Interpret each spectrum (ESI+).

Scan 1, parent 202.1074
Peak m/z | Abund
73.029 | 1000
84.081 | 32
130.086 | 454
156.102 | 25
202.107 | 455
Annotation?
Composition C9H16NO4+; not identified further. Class: Carboxylic acids and derivatives. Retention 13.3 min.
Annotated peaks: 73.029 C3H5O2+; 130.086 C6H12NO2+ (loss of C3H4O2); 202.107 C9H16NO4+ (precursor)

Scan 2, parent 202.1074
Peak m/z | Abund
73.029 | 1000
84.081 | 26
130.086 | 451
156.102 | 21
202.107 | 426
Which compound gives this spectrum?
Composition C9H16NO4+; not identified further. Retention 12.9 min.
Annotated peaks: 73.029 C3H5O2+; 130.086 C6H12NO2+ (loss of C3H4O2); 202.107 C9H16NO4+ (precursor)

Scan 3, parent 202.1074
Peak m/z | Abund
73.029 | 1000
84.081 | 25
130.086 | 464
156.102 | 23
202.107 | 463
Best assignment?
Composition C9H16NO4+; not identified further. Retention 12.7 min.
Annotated peaks: 73.029 C3H5O2+; 130.086 C6H12NO2+ (loss of C3H4O2); 202.107 C9H16NO4+ (precursor)

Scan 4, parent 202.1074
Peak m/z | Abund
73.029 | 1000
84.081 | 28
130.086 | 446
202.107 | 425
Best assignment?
Composition C9H16NO4+; not identified further. Class: Carboxylic acids and derivatives. Retention 13.5 min.
Annotated peaks: 73.029 C3H5O2+; 130.086 C6H12NO2+ (loss of C3H4O2); 202.107 C9H16NO4+ (precursor)

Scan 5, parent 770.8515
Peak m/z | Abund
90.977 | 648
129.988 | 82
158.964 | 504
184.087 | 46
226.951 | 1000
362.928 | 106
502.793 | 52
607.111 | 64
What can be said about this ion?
Unassigned. Retention 12.7 min.

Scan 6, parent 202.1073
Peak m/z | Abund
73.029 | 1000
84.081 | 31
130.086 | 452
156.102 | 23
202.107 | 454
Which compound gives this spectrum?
Composition C9H16NO4+; not identified further. Retention 13.4 min.
Annotated peaks: 73.029 C3H5O2+; 130.086 C6H12NO2+ (loss of C3H4O2); 202.107 C9H16NO4+ (precursor)

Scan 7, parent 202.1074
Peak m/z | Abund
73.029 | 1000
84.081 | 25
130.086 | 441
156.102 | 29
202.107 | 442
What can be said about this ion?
Composition C9H16NO4+; not identified further. Retention 13.3 min.
Annotated peaks: 73.029 C3H5O2+; 130.086 C6H12NO2+ (loss of C3H4O2); 202.107 C9H16NO4+ (precursor)

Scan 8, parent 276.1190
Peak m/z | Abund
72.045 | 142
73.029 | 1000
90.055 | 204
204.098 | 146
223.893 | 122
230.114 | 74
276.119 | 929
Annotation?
Composition C10H18N3O6+; not identified further. Retention 13.0 min.
Annotated peaks: 72.045 C3H6NO+; 73.029 C3H5O2+; 90.055 C3H8NO2+; 204.098 C7H14N3O4+ (loss of C3H4O2); 230.114 C9H16N3O4+ (loss of CH2O2); 276.119 C10H18N3O6+ (precursor)

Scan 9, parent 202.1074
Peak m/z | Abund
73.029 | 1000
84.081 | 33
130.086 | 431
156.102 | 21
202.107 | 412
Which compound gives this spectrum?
Composition C9H16NO4+; not identified further. Retention 13.7 min.
Annotated peaks: 73.029 C3H5O2+; 130.086 C6H12NO2+ (loss of C3H4O2); 202.107 C9H16NO4+ (precursor)

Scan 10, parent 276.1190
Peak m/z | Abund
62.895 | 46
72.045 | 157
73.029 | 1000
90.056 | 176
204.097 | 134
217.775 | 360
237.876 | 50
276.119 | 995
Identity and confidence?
Composition C10H18N3O6+; not identified further. Retention 12.8 min.
Annotated peaks: 72.045 C3H6NO+; 73.029 C3H5O2+; 90.056 C3H8NO2+; 276.119 C10H18N3O6+ (precursor)

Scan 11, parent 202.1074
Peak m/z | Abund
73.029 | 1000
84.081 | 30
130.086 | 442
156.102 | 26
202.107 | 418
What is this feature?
Composition C9H16NO4+; not identified further. Retention 13.0 min.
Annotated peaks: 73.029 C3H5O2+; 130.086 C6H12NO2+ (loss of C3H4O2); 202.107 C9H16NO4+ (precursor)

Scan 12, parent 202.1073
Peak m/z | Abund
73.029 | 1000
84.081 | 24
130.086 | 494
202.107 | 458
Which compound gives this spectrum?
Composition C9H16NO4+; not identified further. Retention 13.9 min.
Annotated peaks: 73.029 C3H5O2+; 130.086 C6H12NO2+ (loss of C3H4O2); 202.107 C9H16NO4+ (precursor)

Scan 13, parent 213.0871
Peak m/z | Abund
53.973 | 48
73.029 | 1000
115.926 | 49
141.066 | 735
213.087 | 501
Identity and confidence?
Composition C9H13N2O4+; not identified further. Retention 12.8 min.
Annotated peaks: 73.029 C3H5O2+; 141.066 C6H9N2O2+ (loss of C3H4O2); 213.087 C9H13N2O4+ (precursor)

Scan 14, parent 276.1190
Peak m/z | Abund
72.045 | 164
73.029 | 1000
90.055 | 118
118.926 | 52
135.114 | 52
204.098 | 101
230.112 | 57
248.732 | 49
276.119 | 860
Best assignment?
Composition C10H18N3O6+; not identified further. Retention 13.1 min.
Annotated peaks: 72.045 C3H6NO+; 73.029 C3H5O2+; 90.055 C3H8NO2+; 135.114 C5H15N2O2+; 204.098 C7H14N3O4+ (loss of C3H4O2); 276.119 C10H18N3O6+ (precursor)

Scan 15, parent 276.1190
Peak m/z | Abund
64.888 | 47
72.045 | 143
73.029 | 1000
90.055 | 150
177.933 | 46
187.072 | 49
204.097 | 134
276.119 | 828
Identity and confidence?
Composition C10H18N3O6+; not identified further. Retention 13.4 min.
Annotated peaks: 72.045 C3H6NO+; 73.029 C3H5O2+; 90.055 C3H8NO2+; 187.072 C7H11N2O4+ (loss of C3H7NO2); 276.119 C10H18N3O6+ (precursor)

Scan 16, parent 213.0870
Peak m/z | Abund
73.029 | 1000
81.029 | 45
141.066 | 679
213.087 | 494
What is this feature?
Likely formula C9H12N2O4 ([M+H]+, ion C9H13N2O4+). Retention 12.9 min.
Annotated peaks: 73.029 C3H5O2+; 141.066 C6H9N2O2+ (loss of C3H4O2); 213.087 C9H13N2O4+ (precursor)

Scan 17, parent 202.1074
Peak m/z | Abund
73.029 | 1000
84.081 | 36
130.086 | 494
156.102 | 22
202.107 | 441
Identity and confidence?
Composition C9H16NO4+; not identified further. Retention 13.6 min.
Annotated peaks: 73.029 C3H5O2+; 130.086 C6H12NO2+ (loss of C3H4O2); 202.107 C9H16NO4+ (precursor)

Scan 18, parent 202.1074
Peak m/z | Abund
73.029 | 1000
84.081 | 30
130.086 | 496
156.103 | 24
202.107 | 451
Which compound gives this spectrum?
Composition C9H16NO4+; not identified further. Retention 13.8 min.
Annotated peaks: 73.029 C3H5O2+; 130.086 C6H12NO2+ (loss of C3H4O2); 202.107 C9H16NO4+ (precursor)

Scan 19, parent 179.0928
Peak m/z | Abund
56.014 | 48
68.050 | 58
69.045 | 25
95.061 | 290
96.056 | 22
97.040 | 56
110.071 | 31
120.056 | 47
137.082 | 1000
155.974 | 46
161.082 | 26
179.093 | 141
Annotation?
Composition C8H11N4O+; not identified further. Retention 14.1 min.
Annotated peaks: 56.014 C2H2NO+; 68.050 C4H6N+; 95.061 C5H7N2+ (loss of C3H4N2O); 97.040 C4H5N2O+ (loss of C4H6N2); 120.056 C6H6N3+ (loss of C2H5NO); 137.082 C6H9N4+ (loss of C2H2O); 179.093 C8H11N4O+ (precursor)

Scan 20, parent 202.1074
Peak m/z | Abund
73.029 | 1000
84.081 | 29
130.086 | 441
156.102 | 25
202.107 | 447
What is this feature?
Composition C9H16NO4+; not identified further. Retention 12.8 min.
Annotated peaks: 73.029 C3H5O2+; 130.086 C6H12NO2+ (loss of C3H4O2); 202.107 C9H16NO4+ (precursor)

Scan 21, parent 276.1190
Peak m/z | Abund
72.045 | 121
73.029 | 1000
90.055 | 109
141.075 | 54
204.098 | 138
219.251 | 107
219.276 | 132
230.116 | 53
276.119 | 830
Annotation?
Composition C10H18N3O6+; not identified further. Retention 12.7 min.
Annotated peaks: 72.045 C3H6NO+; 73.029 C3H5O2+; 90.055 C3H8NO2+; 204.098 C7H14N3O4+ (loss of C3H4O2); 276.119 C10H18N3O6+ (precursor)

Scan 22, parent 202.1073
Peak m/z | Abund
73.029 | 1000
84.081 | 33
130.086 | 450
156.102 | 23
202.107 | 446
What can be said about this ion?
Composition C9H16NO4+; not identified further. Class: Carboxylic acids and derivatives. Retention 13.2 min.
Annotated peaks: 73.029 C3H5O2+; 130.086 C6H12NO2+ (loss of C3H4O2); 202.107 C9H16NO4+ (precursor)

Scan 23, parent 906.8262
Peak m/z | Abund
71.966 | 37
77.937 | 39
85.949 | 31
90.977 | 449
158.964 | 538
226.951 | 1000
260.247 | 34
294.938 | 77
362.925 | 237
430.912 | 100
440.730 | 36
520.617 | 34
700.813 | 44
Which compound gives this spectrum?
Unassigned. Retention 13.9 min.

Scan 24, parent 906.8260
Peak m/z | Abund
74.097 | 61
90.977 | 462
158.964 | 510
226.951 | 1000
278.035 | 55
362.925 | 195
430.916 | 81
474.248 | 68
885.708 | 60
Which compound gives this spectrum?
No confident match or formula. Retention 13.1 min.

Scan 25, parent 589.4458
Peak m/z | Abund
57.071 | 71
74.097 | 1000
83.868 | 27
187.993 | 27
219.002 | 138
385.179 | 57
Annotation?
Unassigned. Retention 13.8 min.

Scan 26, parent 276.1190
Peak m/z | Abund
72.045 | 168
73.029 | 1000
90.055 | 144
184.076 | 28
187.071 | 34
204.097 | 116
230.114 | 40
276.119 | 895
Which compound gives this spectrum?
Composition C10H18N3O6+; not identified further. Retention 13.9 min.
Annotated peaks: 72.045 C3H6NO+; 73.029 C3H5O2+; 90.055 C3H8NO2+; 276.119 C10H18N3O6+ (precursor)

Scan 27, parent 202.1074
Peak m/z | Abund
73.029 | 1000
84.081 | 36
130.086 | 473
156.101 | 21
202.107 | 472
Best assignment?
Composition C9H16NO4+; not identified further. Class: Carboxylic acids and derivatives. Retention 13.1 min.
Annotated peaks: 73.029 C3H5O2+; 130.086 C6H12NO2+ (loss of C3H4O2); 202.107 C9H16NO4+ (precursor)

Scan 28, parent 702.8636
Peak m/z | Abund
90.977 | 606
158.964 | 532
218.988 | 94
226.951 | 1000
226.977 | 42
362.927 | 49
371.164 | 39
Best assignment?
Not annotated. Retention 13.7 min.

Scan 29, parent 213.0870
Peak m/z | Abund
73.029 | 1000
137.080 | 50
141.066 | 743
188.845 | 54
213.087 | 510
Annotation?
Likely formula C9H12N2O4 ([M+H]+, ion C9H13N2O4+). Retention 13.0 min.
Annotated peaks: 73.029 C3H5O2+; 141.066 C6H9N2O2+ (loss of C3H4O2); 213.087 C9H13N2O4+ (precursor)

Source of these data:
Source given for the study: environmental samples
Mass spectrometer: Q Exactive
Method: LC-MS/MS positive mode, Q Exactive
Setting: CTD cast seawater
Material: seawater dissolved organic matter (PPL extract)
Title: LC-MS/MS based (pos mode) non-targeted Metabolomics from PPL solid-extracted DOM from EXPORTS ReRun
Tags: dom, EXPORTS, Marine Metabolomics
